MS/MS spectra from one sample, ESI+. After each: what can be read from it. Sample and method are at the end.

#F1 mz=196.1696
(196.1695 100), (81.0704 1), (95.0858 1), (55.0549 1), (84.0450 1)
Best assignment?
The ion is C12H22NO+. Eluted at 1353 s.
Fragment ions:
196.1695 = C12H22NO+ (precursor)
95.0858 = C7H11+ (C5H11NO lost)
84.0450 = C4H6NO+ (C8H16 lost)
81.0704 = C6H9+ (C6H13NO lost)
55.0549 = C4H7+ (C8H15NO lost)

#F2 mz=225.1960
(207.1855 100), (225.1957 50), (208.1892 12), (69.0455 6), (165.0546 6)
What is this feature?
C13H25N2O+; most likely C13H24N2O as [M+H]+. No structure assigned. Eluted at 1354 s.
Fragment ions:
225.1957 = C13H25N2O+ (precursor)
207.1855 = C13H23N2+ (H2O lost)
69.0455 = C3H5N2+ (C10H20O lost)
Ranked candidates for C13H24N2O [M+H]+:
36% 1-(1H-imidazol-2-yl)decan-1-ol, CCCCCCCCCC(O)c1ncc[nH]1
12% 1-(1H-imidazol-2-yl)decan-2-ol, CCCCCCCCC(O)Cc1ncc[nH]1
4% CCCCCCCCCC(O)c1cnc[nH]1 (in silico)
48% something else

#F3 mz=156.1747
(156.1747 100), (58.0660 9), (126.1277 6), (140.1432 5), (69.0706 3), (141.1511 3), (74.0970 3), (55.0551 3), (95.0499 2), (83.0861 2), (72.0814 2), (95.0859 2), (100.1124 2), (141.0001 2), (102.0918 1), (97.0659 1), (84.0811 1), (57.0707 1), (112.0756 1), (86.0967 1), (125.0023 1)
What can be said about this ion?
The ion is C10H22N+. Eluted at 1351 s.
Fragment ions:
156.1747 = C10H22N+ (precursor)
140.1432 = C9H18N+ (CH4 lost)
126.1277 = C8H16N+ (C2H6 lost)
100.1124 = C6H14N+ (C4H8 lost)
86.0967 = C5H12N+ (C5H10 lost)
84.0811 = C5H10N+ (C5H12 lost)
83.0861 = C6H11+ (C4H11N lost)
74.0970 = C4H12N+ (C6H10 lost)
72.0814 = C4H10N+ (C6H12 lost)
69.0706 = C5H9+ (C5H13N lost)
58.0660 = C3H8N+ (C7H14 lost)
57.0707 = C4H9+ (C6H13N lost)
55.0551 = C4H7+ (C6H15N lost)
Ranked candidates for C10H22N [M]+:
10% 1,1,4,4-tetramethylazepan-1-ium, CC1(C)CCC[N+](C)(C)CC1
4% 1,1,2,2,3,3-hexamethylpyrrolidin-1-ium, CC1(C)CC[N+](C)(C)C1(C)C
86% something else

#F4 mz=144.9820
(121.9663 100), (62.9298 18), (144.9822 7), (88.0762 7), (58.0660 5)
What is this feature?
Not annotated. Eluted at 1352 s.

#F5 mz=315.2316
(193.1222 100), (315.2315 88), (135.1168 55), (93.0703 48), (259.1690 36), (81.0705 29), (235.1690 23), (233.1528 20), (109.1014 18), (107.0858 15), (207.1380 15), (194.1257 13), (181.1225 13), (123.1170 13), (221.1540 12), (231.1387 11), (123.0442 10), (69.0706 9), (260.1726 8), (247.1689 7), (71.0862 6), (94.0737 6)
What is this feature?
C21H31O2+; most likely C21H30O2 as [M+H]+. No structure assigned. Eluted at 1353 s.
Fragment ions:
315.2315 = C21H31O2+ (precursor)
259.1690 = C17H23O2+ (C4H8 lost)
247.1689 = C16H23O2+ (C5H8 lost)
235.1690 = C15H23O2+ (C6H8 lost)
233.1528 = C15H21O2+ (C6H10 lost)
231.1387 = C15H19O2+ (C6H12 lost)
221.1540 = C14H21O2+ (C7H10 lost)
207.1380 = C13H19O2+ (C8H12 lost)
193.1222 = C12H17O2+ (C9H14 lost)
181.1225 = C11H17O2+ (C10H14 lost)
135.1168 = C10H15+ (C11H16O2 lost)
123.1170 = C9H15+ (C12H16O2 lost)
123.0442 = C7H7O2+ (C14H24 lost)
109.1014 = C8H13+
107.0858 = C8H11+
93.0703 = C7H9+
81.0705 = C6H9+
71.0862 = C5H11+
69.0706 = C5H9+
Ranked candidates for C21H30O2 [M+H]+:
21% delta9-Tetrahydrocannabinol, CCCCCc1cc(O)c2c(c1)OC(C)(C)C1CCC(C)=CC21
19% Cannabidiol, C=C(C)C1CCC(C)=CC1c1c(O)cc(CCCCC)cc1O
4% Isotetrahydrocannabinol, C=C(C)C1CCC2(C)CC1c1c(O)cc(CCCCC)cc1O2
4% C=C(C)C1CCC=C(C)C1c1c(O)cc(CCCCC)cc1O
4% CC=CC1CCC(C)=CC1c1c(O)cc(CCCCC)cc1O
48% something else

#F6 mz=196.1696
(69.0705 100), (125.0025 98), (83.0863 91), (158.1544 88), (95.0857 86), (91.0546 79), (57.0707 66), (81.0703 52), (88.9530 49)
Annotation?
The ion is C12H22NO+. Eluted at 1350 s.
Fragment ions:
158.1544 = C9H20NO+ (C3H2 lost)
95.0857 = C7H11+ (C5H11NO lost)
91.0546 = C7H7+ (C5H15NO lost)
83.0863 = C6H11+ (C6H11NO lost)
81.0703 = C6H9+ (C6H13NO lost)
69.0705 = C5H9+ (C7H13NO lost)
57.0707 = C4H9+ (C8H13NO lost)

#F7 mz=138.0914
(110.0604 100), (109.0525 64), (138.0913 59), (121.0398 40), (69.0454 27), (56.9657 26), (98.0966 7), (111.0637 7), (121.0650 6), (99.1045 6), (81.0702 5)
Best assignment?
C8H12NO+; most likely C8H11NO as [M+H]+. No structure assigned. Eluted at 1352 s.
Fragment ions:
138.0913 = C8H12NO+ (precursor)
121.0650 = C8H9O+ (NH3 lost)
110.0604 = C6H8NO+ (C2H4 lost)
109.0525 = C6H7NO+•
81.0702 = C6H9+ (C2H3NO lost)
Ranked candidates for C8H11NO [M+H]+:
15% 4-(ethylamino)phenol, CCNc1ccc(O)cc1
85% something else

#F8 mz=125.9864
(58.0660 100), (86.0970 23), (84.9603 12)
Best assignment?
Not annotated. Eluted at 1355 s.

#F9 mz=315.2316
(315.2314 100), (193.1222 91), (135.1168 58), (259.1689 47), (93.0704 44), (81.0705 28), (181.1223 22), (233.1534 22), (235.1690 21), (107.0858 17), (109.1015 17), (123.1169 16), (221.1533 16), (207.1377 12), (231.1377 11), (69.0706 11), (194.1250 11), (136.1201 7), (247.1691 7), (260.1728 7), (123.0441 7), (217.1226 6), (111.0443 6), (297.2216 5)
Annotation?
C21H31O2+; most likely C21H30O2 as [M+H]+. No structure assigned. Eluted at 1349 s.
Fragment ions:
315.2314 = C21H31O2+ (precursor)
297.2216 = C21H29O+ (H2O lost)
259.1689 = C17H23O2+ (C4H8 lost)
247.1691 = C16H23O2+ (C5H8 lost)
235.1690 = C15H23O2+ (C6H8 lost)
233.1534 = C15H21O2+ (C6H10 lost)
231.1377 = C15H19O2+ (C6H12 lost)
221.1533 = C14H21O2+ (C7H10 lost)
217.1226 = C14H17O2+ (C7H14 lost)
207.1377 = C13H19O2+ (C8H12 lost)
193.1222 = C12H17O2+ (C9H14 lost)
181.1223 = C11H17O2+ (C10H14 lost)
135.1168 = C10H15+ (C11H16O2 lost)
123.1169 = C9H15+ (C12H16O2 lost)
123.0441 = C7H7O2+ (C14H24 lost)
111.0443 = C6H7O2+
109.1015 = C8H13+
107.0858 = C8H11+
93.0704 = C7H9+
81.0705 = C6H9+
69.0706 = C5H9+
Ranked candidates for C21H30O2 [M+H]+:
21% delta9-Tetrahydrocannabinol, CCCCCc1cc(O)c2c(c1)OC(C)(C)C1CCC(C)=CC21
19% Cannabidiol, C=C(C)C1CCC(C)=CC1c1c(O)cc(CCCCC)cc1O
4% Isotetrahydrocannabinol, C=C(C)C1CCC2(C)CC1c1c(O)cc(CCCCC)cc1O2
4% C=C(C)C1CCC=C(C)C1c1c(O)cc(CCCCC)cc1O
4% CC=CC1CCC(C)=CC1c1c(O)cc(CCCCC)cc1O
48% something else

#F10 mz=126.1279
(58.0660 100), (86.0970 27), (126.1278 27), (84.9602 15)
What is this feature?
The ion is C8H16N+. Possibly formed in the source. Eluted at 1353 s.
Fragment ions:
126.1278 = C8H16N+ (precursor)
86.0970 = C5H12N+ (C3H4 lost)
58.0660 = C3H8N+ (C5H8 lost)

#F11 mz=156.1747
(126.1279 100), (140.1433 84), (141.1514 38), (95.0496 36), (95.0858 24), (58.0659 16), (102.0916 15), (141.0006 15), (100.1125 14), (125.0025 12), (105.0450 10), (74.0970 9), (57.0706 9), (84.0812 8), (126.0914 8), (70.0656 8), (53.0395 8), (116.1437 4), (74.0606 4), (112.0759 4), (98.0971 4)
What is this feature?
The ion is C10H22N+. Eluted at 1347 s.
Fragment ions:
140.1433 = C9H18N+ (CH4 lost)
126.1279 = C8H16N+ (C2H6 lost)
116.1437 = C7H18N+ (C3H4 lost)
100.1125 = C6H14N+ (C4H8 lost)
98.0971 = C6H12N+ (C4H10 lost)
84.0812 = C5H10N+ (C5H12 lost)
74.0970 = C4H12N+ (C6H10 lost)
70.0656 = C4H8N+ (C6H14 lost)
58.0659 = C3H8N+ (C7H14 lost)
57.0706 = C4H9+ (C6H13N lost)
53.0395 = C4H5+ (C6H17N lost)

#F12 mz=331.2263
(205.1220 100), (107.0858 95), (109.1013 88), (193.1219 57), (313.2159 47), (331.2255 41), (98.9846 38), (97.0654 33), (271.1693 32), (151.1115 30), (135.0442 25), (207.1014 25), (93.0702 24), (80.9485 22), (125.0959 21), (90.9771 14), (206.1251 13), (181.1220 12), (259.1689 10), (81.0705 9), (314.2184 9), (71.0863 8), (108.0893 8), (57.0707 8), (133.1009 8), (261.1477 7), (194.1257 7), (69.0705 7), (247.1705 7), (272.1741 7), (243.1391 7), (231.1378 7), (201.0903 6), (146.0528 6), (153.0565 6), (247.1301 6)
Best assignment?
The ion is C21H31O3+. Eluted at 1348 s.
Fragment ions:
331.2255 = C21H31O3+ (precursor)
313.2159 = C21H29O2+ (H2O lost)
271.1693 = C18H23O2+ (C3H8O lost)
261.1477 = C16H21O3+ (C5H10 lost)
259.1689 = C17H23O2+ (C4H8O lost)
231.1378 = C15H19O2+ (C6H12O lost)
207.1014 = C12H15O3+ (C9H16 lost)
205.1220 = C13H17O2+ (C8H14O lost)
201.0903 = C13H13O2+ (C8H18O lost)
193.1219 = C12H17O2+ (C9H14O lost)
181.1220 = C11H17O2+ (C10H14O lost)
151.1115 = C10H15O+ (C11H16O2 lost)
135.0442 = C8H7O2+ (C13H24O lost)
133.1009 = C10H13+ (C11H18O3 lost)
125.0959 = C8H13O+
109.1013 = C8H13+
107.0858 = C8H11+
97.0654 = C6H9O+
93.0702 = C7H9+
81.0705 = C6H9+
71.0863 = C5H11+
69.0705 = C5H9+
57.0707 = C4H9+

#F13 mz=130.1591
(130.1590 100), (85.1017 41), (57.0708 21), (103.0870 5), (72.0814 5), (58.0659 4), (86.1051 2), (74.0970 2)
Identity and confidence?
The ion is C8H20N+. Class: Organonitrogen compounds. Eluted at 1356 s.
Fragment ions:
130.1590 = C8H20N+ (precursor)
85.1017 = C6H13+ (C2H7N lost)
74.0970 = C4H12N+ (C4H8 lost)
72.0814 = C4H10N+ (C4H10 lost)
58.0659 = C3H8N+ (C5H12 lost)
57.0708 = C4H9+ (C4H11N lost)

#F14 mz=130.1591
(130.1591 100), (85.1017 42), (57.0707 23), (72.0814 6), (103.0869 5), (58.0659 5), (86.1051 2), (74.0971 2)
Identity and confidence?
The ion is C8H20N+. Class: Organonitrogen compounds. Eluted at 1346 s.
Fragment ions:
130.1591 = C8H20N+ (precursor)
85.1017 = C6H13+ (C2H7N lost)
74.0971 = C4H12N+ (C4H8 lost)
72.0814 = C4H10N+ (C4H10 lost)
58.0659 = C3H8N+ (C5H12 lost)
57.0707 = C4H9+ (C4H11N lost)

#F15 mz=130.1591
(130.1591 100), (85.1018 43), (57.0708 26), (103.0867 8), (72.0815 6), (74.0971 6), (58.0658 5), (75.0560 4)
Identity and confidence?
The ion is C8H20N+. Class: Organonitrogen compounds. Eluted at 1352 s.
Fragment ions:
130.1591 = C8H20N+ (precursor)
85.1018 = C6H13+ (C2H7N lost)
74.0971 = C4H12N+ (C4H8 lost)
72.0815 = C4H10N+ (C4H10 lost)
58.0658 = C3H8N+ (C5H12 lost)
57.0708 = C4H9+ (C4H11N lost)

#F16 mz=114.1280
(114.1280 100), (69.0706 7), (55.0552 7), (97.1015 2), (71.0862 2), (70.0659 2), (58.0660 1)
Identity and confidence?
C7H16N+; most likely C7H15N as [M+H]+. No structure assigned. Eluted at 1355 s.
Fragment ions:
114.1280 = C7H16N+ (precursor)
97.1015 = C7H13+ (NH3 lost)
71.0862 = C5H11+ (C2H5N lost)
70.0659 = C4H8N+ (C3H8 lost)
69.0706 = C5H9+ (C2H7N lost)
58.0660 = C3H8N+ (C4H8 lost)
55.0552 = C4H7+ (C3H9N lost)
Ranked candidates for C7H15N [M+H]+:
10% Azocane, C1CCCNCCC1
4% 2,6-Dimethylpiperidine, CC1CCCC(C)N1
3% hept-6-en-1-amine, C=CCCCCCN
3% N-ethenyl-3-methylbutan-1-amine, C=CNCCC(C)C
80% something else

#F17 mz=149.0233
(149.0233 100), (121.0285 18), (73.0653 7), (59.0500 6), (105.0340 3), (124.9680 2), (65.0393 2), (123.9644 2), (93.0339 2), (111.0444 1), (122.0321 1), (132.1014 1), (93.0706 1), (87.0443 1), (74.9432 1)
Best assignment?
The ion is C8H5O3+. Possibly formed in the source. Eluted at 1347 s.
Fragment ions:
149.0233 = C8H5O3+ (precursor)
121.0285 = C7H5O2+ (CO lost)
105.0340 = C7H5O+ (CO2 lost)
93.0339 = C6H5O+ (C2O2 lost)
65.0393 = C5H5+ (C3O3 lost)

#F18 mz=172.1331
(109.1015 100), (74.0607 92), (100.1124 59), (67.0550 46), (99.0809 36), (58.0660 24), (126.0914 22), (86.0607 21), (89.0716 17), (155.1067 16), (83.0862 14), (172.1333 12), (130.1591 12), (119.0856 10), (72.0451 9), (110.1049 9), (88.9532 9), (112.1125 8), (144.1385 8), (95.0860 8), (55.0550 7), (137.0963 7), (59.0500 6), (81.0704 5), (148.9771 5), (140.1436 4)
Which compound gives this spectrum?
The ion is C9H18NO2+. Eluted at 1350 s.
Fragment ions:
172.1333 = C9H18NO2+ (precursor)
155.1067 = C9H15O2+ (NH3 lost)
137.0963 = C9H13O+ (H2O + NH3 lost)
119.0856 = C9H11+ (2 H2O + NH3 lost)
109.1015 = C8H13+ (CH5NO2 lost)
99.0809 = C6H11O+ (C3H7NO lost)
95.0860 = C7H11+ (C2H7NO2 lost)
83.0862 = C6H11+ (C3H7NO2 lost)
81.0704 = C6H9+ (C3H9NO2 lost)
67.0550 = C5H7+ (C4H11NO2 lost)
59.0500 = C3H7O+ (C6H11NO lost)
55.0550 = C4H7+ (C5H11NO2 lost)

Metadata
Species named by the depositors: Water
Study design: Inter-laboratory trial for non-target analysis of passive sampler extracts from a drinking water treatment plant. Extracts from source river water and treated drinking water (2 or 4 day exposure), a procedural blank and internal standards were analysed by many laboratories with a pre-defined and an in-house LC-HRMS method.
Sample: method: in-house method, reversed-phase LC-HRMS; material: drinking water passive sampler extract
Keywords: Network
MassIVE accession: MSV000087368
